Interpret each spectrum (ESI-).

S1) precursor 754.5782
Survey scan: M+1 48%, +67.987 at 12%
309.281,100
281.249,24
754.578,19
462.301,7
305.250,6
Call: The ion is C43H81NO7P-. Class: Glycerophospholipids. Confidence 0.99. Retention 12.5 min. CE 25.
Assigned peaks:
- 281.249: C18H33O2-
- 305.250: C20H33O2-
- 309.281: C20H37O2-
- 462.301: C23H45NO6P-
- 754.578: C43H81NO7P- precursor

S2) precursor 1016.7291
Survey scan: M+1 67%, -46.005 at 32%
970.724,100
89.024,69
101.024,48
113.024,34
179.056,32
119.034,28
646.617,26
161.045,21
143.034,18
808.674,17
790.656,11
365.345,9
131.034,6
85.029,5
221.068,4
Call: The ion is C55H102NO15-. Class: Sphingolipids. Confidence 0.98. Retention 12.6 min. CE 25.
Assigned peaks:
- 85.029: C4H5O2-
- 119.034: C4H7O4-
- 143.034: C6H7O4-
- 161.045: C6H9O5-
- 179.056: C6H11O6-
- 221.068: C8H13O7-
- 646.617: C42H80NO3-
- 970.724: C54H100NO13- (loss of CH2O2)

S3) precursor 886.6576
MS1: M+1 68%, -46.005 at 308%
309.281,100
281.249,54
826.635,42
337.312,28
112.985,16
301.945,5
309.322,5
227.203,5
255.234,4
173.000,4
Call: Head-group and chain ions give phosphatidylcholine: PC 20:1_20:1, C48H92NO8P, [M+HCOO]-. Retention 12.6 min. CE 25.
Assigned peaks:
- 255.234: C16H31O2-
- 281.249: C18H33O2-
- 309.281: C20H37O2-
- 337.312: C22H41O2-
- 826.635: C47H89NO8P- (loss of C2H4O2)

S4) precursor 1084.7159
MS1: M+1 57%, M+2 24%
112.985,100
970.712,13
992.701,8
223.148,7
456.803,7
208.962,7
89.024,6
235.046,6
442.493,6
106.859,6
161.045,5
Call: The ion is C56H103NNaO17-. Another ion of the same compound would help confirm this. Confidence 0.96. Retention 12.7 min. CE 25.
Assigned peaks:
- 89.024: C3H5O3-
- 112.985: C2H2NaO4-
- 161.045: C6H9O5-
- 235.046: C8H11O8-

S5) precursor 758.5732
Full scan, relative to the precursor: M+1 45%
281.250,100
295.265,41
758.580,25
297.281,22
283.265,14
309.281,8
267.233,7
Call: phosphatidylethanolamine; PE 37:1; C42H82NO8P; [M-H]-. Sum composition; the individual chains are not resolved. Retention 12.6 min. CE 25.
Assigned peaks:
- 267.233: C17H31O2-
- 281.250: C18H33O2-
- 283.265: C18H35O2-
- 295.265: C19H35O2-
- 297.281: C19H37O2-
- 309.281: C20H37O2-
- 758.580: C42H81NO8P- precursor

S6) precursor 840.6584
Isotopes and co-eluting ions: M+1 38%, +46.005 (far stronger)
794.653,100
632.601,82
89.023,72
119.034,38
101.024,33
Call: The ion is C48H90NO10-. Confidence 1.00. Retention 12.7 min. CE 25.
Assigned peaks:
- 101.024: C4H5O3-
- 119.034: C4H7O4-
- 632.601: C41H78NO3-
- 794.653: C47H88NO8- (loss of CH2O2)

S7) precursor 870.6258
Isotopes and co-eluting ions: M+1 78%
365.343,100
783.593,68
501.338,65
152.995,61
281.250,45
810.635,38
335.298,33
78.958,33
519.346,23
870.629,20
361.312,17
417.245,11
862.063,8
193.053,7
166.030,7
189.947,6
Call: [M-H]- of PS 18:1_24:1, C48H90NO10P (rule-based lipid annotation). Double-bond positions are not determined. Retention 12.7 min. CE 25.
Assigned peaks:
- 152.995: C3H6O5P-
- 281.250: C18H33O2-
- 361.312: C24H41O2-
- 365.343: C24H45O2-
- 417.245: C28H33O3-
- 519.346: C27H52O7P-
- 783.593: C45H84O8P- (loss of C3H5NO2)
- 870.629: C48H89NO10P- precursor

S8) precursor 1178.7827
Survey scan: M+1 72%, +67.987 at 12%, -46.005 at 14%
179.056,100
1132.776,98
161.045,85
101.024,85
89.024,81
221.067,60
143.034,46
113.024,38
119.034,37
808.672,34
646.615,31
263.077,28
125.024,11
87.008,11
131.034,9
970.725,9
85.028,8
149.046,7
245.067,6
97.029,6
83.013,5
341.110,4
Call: The ion is C61H112NO20-. Class: Sphingolipids. Confidence 0.98. Retention 12.6 min. CE 25.
Assigned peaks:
- 119.034: C4H7O4-
- 125.024: C6H5O3-
- 131.034: C5H7O4-
- 143.034: C6H7O4-
- 149.046: C5H9O5-
- 161.045: C6H9O5-
- 179.056: C6H11O6-
- 221.067: C8H13O7-
- 245.067: C10H13O7-
- 263.077: C10H15O8-
- 341.110: C12H21O11-
- 970.725: C54H100NO13-
- 1132.776: C60H110NO18- (loss of CH2O2)

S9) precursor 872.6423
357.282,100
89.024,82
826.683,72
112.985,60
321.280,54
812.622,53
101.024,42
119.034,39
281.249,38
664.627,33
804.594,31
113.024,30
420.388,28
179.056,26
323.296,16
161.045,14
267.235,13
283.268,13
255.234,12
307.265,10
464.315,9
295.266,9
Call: Ion C48H91NO10P-, likely [M+HCOO]- of C47H90NO8P; structure open. Class: Glycerophospholipids. Confidence 0.91. Retention 12.5 min. CE 25.
Assigned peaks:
- 113.024: C5H5O3-
- 161.045: C6H9O5-
- 179.056: C6H11O6-
- 255.234: C16H31O2-
- 281.249: C18H33O2-
- 307.265: C20H35O2-
- 321.280: C21H37O2-
- 323.296: C21H39O2-
- 464.315: C23H47NO6P-
- 664.627: C42H82NO4-
- 804.594: C47H83NO7P- (loss of CH8O3)
- 812.622: C46H87NO8P- (loss of C2H4O2)

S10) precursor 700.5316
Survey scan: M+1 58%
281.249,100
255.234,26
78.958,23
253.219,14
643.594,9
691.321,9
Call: Ion C39H75NO7P-, likely [M-H]- of C39H76NO7P; structure open. Class: Glycerophospholipids. Confidence 0.97. Retention 12.7 min. CE 25.
Assigned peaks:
- 78.958: O3P-
- 253.219: C16H29O2-
- 255.234: C16H31O2-
- 281.249: C18H33O2-

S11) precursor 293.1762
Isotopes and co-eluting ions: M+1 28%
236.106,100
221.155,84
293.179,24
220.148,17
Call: Ion C17H25O4-, likely [M-H]- of C17H26O4; structure open. Confidence 0.99. Retention 12.7 min. CE 25.
Chance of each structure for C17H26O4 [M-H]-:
- CC(C)(C)C1=CC(O)(CCC(=O)O)C=C(C(C)(C)C)C1=O: 0.18
- CCOC(=O)C1=CC(O)(C(C)(C)C)C(=O)C(C(C)(C)C)=C1: 0.04
- (3,5-ditert-butyl-4-hydroxyphenyl) 3-hydroxypropanoate, CC(C)(C)c1cc(OC(=O)CCO)cc(C(C)(C)C)c1O: 0.04
- other: 0.74
Assigned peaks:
- 220.148: C14H20O2-•
- 221.155: C14H21O2- (loss of C3H4O2)
- 236.106: C13H16O4-•
- 293.179: C17H25O4- precursor

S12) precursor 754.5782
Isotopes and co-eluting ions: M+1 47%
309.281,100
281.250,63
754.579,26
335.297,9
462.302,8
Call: The ion is C43H81NO7P-. Class: Glycerophospholipids. Confidence 0.99. Retention 12.6 min. CE 25.
Assigned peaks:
- 281.250: C18H33O2-
- 309.281: C20H37O2-
- 335.297: C22H39O2-
- 754.579: C43H81NO7P- precursor

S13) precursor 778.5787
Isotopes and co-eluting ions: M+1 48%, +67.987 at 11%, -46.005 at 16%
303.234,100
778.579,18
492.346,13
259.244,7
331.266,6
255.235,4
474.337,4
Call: The ion is C45H81NO7P-. Class: Glycerophospholipids. Confidence 1.00. Retention 12.6 min. CE 25.
Assigned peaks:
- 259.244: C19H31-
- 303.234: C20H31O2-
- 331.266: C22H35O2-
- 474.337: C25H49NO5P-
- 492.346: C25H51NO6P-
- 778.579: C45H81NO7P- precursor

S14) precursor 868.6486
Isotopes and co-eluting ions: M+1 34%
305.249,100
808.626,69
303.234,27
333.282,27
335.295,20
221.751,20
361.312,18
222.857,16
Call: Ion C49H91NO9P-, likely [M+HCOO]- of C48H90NO7P; structure open. Class: Glycerophospholipids. Confidence 0.91. Retention 12.7 min. CE 25.
Assigned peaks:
- 303.234: C20H31O2-
- 305.249: C20H33O2-
- 361.312: C24H41O2-
- 808.626: C47H87NO7P- (loss of C2H4O2)

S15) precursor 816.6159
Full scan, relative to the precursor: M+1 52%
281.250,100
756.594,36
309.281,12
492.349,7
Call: Ion C45H87NO9P-, likely [M+HCOO]- of C44H86NO7P; structure open. Class: Glycerophospholipids. Confidence 0.98. Retention 12.5 min. CE 25.
Assigned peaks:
- 281.250: C18H33O2-
- 309.281: C20H37O2-
- 756.594: C43H83NO7P- (loss of C2H4O2)

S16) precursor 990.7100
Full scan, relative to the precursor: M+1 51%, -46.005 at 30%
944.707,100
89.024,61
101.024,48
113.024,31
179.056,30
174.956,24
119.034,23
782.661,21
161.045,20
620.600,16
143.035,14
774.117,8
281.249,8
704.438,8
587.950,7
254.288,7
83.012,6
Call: The ion is C53H100NO15-. Class: Sphingolipids. Confidence 0.97. Retention 12.6 min. CE 25.
Assigned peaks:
- 101.024: C4H5O3-
- 143.035: C6H7O4-
- 161.045: C6H9O5-
- 179.056: C6H11O6-
- 281.249: C18H33O2-
- 620.600: C40H78NO3-
- 944.707: C52H98NO13- (loss of CH2O2)

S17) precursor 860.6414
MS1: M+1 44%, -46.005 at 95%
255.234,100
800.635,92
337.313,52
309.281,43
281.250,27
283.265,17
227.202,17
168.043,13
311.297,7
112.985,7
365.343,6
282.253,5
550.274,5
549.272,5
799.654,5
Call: The ion is C47H91NO10P-. Class: Glycerophospholipids. Confidence 0.97. Retention 12.6 min. CE 25.
Assigned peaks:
- 168.043: C4H11NO4P-
- 227.202: C14H27O2-
- 255.234: C16H31O2-
- 281.250: C18H33O2-
- 283.265: C18H35O2-
- 309.281: C20H37O2-
- 311.297: C20H39O2-
- 337.313: C22H41O2-
- 365.343: C24H45O2-

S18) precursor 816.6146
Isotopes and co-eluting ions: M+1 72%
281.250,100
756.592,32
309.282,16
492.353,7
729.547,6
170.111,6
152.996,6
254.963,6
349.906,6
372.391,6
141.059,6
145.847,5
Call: Ion C45H87NO9P-, likely [M+HCOO]- of C44H86NO7P; structure open. Class: Glycerophospholipids. Confidence 0.96. Retention 12.7 min. CE 25.
Assigned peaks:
- 152.996: C3H6O5P-
- 281.250: C18H33O2-
- 309.282: C20H37O2-
- 729.547: C41H78O8P- (loss of C4H9NO)
- 756.592: C43H83NO7P- (loss of C2H4O2)

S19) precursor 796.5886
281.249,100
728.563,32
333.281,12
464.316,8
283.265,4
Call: Ion C45H83NO8P-, likely [M-H]- of C45H84NO8P; structure open. Class: Glycerophospholipids. Confidence 0.97. Retention 12.7 min. CE 25.
Assigned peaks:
- 281.249: C18H33O2-
- 283.265: C18H35O2-
- 333.281: C22H37O2-
- 464.316: C23H47NO6P-
- 728.563: C41H79NO7P- (loss of C4H4O)

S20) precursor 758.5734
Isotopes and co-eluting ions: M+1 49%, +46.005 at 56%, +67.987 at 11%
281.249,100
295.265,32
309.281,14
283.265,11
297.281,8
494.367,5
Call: Lipid: PE 37:1 (C42H82NO8P, [M-H]-). Retention 12.5 min. CE 25.
Assigned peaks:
- 281.249: C18H33O2-
- 283.265: C18H35O2-
- 295.265: C19H35O2-
- 297.281: C19H37O2-
- 309.281: C20H37O2-

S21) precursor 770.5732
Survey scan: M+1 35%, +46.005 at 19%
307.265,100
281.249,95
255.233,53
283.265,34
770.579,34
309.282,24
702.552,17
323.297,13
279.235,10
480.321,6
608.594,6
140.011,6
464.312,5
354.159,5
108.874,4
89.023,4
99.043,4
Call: Fragments are those of a phosphatidylethanolamine. Mass fits PE 38:2, C43H82NO8P, as [M-H]-. Retention 12.6 min. CE 25.
Assigned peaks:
- 140.011: C2H7NO4P-
- 255.233: C16H31O2-
- 281.249: C18H33O2-
- 283.265: C18H35O2-
- 307.265: C20H35O2-
- 309.282: C20H37O2-
- 323.297: C21H39O2-
- 770.579: C43H81NO8P- precursor

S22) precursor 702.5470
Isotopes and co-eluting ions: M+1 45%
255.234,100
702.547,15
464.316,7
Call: Ion C39H77NO7P-, likely [M-H]- of C39H78NO7P; structure open. Class: Glycerophospholipids. Confidence 0.99. Retention 12.6 min. CE 25.
Assigned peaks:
- 255.234: C16H31O2-
- 464.316: C23H47NO6P-
- 702.547: C39H77NO7P- precursor

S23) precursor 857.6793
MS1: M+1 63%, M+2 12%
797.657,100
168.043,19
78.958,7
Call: [M+HCOO]- of SM 42:2;O2, C47H93N2O6P (rule-based lipid annotation). Only the total of carbons and double bonds is known. Retention 12.6 min. CE 25.
Assigned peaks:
- 168.043: C4H11NO4P-
- 797.657: C46H90N2O6P- (loss of C2H4O2)

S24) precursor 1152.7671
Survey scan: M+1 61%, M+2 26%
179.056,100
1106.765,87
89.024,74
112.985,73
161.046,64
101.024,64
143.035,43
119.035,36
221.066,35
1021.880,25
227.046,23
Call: The ion is C59H110NO20-. Class: Sphingolipids. Confidence 0.98. Retention 12.6 min. CE 25.
Assigned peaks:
- 101.024: C4H5O3-
- 119.035: C4H7O4-
- 143.035: C6H7O4-
- 161.046: C6H9O5-
- 179.056: C6H11O6-
- 221.066: C8H13O7-

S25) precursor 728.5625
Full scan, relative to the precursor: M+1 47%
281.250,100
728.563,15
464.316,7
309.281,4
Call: The ion is C41H79NO7P-. Confidence 1.00. Retention 12.7 min. CE 25.
Assigned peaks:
- 281.250: C18H33O2-
- 309.281: C20H37O2-
- 464.316: C23H47NO6P-
- 728.563: C41H79NO7P- precursor

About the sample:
Source: Homo sapiens
Acquired on: ABI Sciex 6600 TripleTOF
Strain: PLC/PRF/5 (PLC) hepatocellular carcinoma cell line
Genotype: wild type
Material: Cultured cells
Sample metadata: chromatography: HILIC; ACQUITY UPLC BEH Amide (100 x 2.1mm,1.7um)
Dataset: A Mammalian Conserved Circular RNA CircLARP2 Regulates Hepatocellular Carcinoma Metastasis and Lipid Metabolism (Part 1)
